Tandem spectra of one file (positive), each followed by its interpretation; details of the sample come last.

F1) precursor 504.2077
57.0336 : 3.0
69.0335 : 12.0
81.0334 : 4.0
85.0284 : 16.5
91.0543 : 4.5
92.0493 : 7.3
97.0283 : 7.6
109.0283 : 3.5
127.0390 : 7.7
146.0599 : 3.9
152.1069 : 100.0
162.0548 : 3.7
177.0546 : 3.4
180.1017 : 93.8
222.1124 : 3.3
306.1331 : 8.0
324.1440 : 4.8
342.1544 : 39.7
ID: Formula only (level 4): ion C22H34NO12+; adduct uncertain. Energy setting: 27.5.
Annotated peaks: m/z 69.0335 C4H5O+; m/z 81.0334 C5H5O+; m/z 85.0284 C4H5O2+; m/z 91.0543 C7H7+; m/z 97.0283 C5H5O2+; m/z 127.0390 C6H7O3+; m/z 152.1069 C9H14NO+; m/z 180.1017 C10H14NO2+; m/z 306.1331 C16H20NO5+ loss of C6H14O7; m/z 324.1440 C16H22NO6+ loss of C6H12O6; m/z 342.1544 C16H24NO7+ loss of C6H10O5

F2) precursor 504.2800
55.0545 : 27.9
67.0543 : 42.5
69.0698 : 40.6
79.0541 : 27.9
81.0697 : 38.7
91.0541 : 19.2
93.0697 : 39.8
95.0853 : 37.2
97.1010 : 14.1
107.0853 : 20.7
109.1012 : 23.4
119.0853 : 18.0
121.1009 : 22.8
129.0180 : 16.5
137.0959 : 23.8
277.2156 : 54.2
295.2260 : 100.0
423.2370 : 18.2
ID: Ion C24H42NO10+, likely [M+NH4]+ of C24H38O10; structure open. Energy setting: 27.5.
Annotated peaks: m/z 55.0545 C4H7+; m/z 67.0543 C5H7+; m/z 69.0698 C5H9+; m/z 79.0541 C6H7+; m/z 81.0697 C6H9+; m/z 91.0541 C7H7+; m/z 93.0697 C7H9+; m/z 95.0853 C7H11+; m/z 97.1010 C7H13+; m/z 107.0853 C8H11+; m/z 109.1012 C8H13+; m/z 119.0853 C9H11+; m/z 121.1009 C9H13+; m/z 129.0180 C5H5O4+; m/z 137.0959 C9H13O+; m/z 277.2156 C18H29O2+; m/z 295.2260 C18H31O3+; m/z 423.2370 C23H35O7+ loss of CH7NO3

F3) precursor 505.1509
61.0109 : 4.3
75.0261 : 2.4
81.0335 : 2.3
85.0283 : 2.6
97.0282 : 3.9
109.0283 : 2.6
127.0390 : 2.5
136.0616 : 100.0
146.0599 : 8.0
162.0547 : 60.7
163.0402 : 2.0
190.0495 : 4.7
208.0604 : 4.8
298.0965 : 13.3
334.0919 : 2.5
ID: Unassigned. Energy setting: 27.5.

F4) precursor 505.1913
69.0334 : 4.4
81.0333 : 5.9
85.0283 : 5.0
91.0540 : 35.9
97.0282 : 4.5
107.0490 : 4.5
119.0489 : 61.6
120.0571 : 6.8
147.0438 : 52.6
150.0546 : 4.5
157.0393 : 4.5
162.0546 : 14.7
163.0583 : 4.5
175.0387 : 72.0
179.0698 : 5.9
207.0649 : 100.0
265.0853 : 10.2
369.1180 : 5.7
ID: Ion C22H33O13+, likely [M+H]+ of C22H32O13; structure open. Likely class: Fatty Acyls. Energy setting: 27.5.
Candidates for C22H32O13 [M+H]+, with the chance of each: COc1cc(C=CC(=O)OCC2OC(OCC(O)C(C)(O)CO)C(O)C(O)C2O)cc(OC)c1O: 13%; COc1cc(C=CC(=O)OCC2OC(OCC(C)(O)C(O)CO)C(O)C(O)C2O)cc(OC)c1O: 5%; something else: 82%
Annotated peaks: m/z 69.0334 C4H5O+; m/z 81.0333 C5H5O+; m/z 85.0283 C4H5O2+; m/z 91.0540 C7H7+; m/z 97.0282 C5H5O2+; m/z 107.0490 C7H7O+; m/z 119.0489 C8H7O+; m/z 147.0438 C9H7O2+; m/z 175.0387 C10H7O3+; m/z 179.0698 C10H11O3+; m/z 207.0649 C11H11O4+; m/z 265.0853 C17H13O3+; m/z 369.1180 C17H21O9+ loss of C5H12O4

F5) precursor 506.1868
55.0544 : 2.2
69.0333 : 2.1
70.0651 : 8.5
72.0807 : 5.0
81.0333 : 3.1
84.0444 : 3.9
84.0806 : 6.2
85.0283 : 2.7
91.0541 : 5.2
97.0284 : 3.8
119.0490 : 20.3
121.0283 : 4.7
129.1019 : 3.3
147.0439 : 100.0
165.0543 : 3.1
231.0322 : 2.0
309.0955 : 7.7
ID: Composition C21H32NO13+; not identified further. Likely class: Cinnamic acids and derivatives. Energy setting: 27.5.
Annotated peaks: m/z 91.0541 C7H7+; m/z 119.0490 C8H7O+; m/z 121.0283 C7H5O2+; m/z 147.0439 C9H7O2+; m/z 309.0955 C15H17O7+ loss of C6H15NO6

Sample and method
Study organism: Zea mays
Acquired on: Q Exactive
Title: Reference metabolome of Zea mays, several tissues, redundant spectra removed
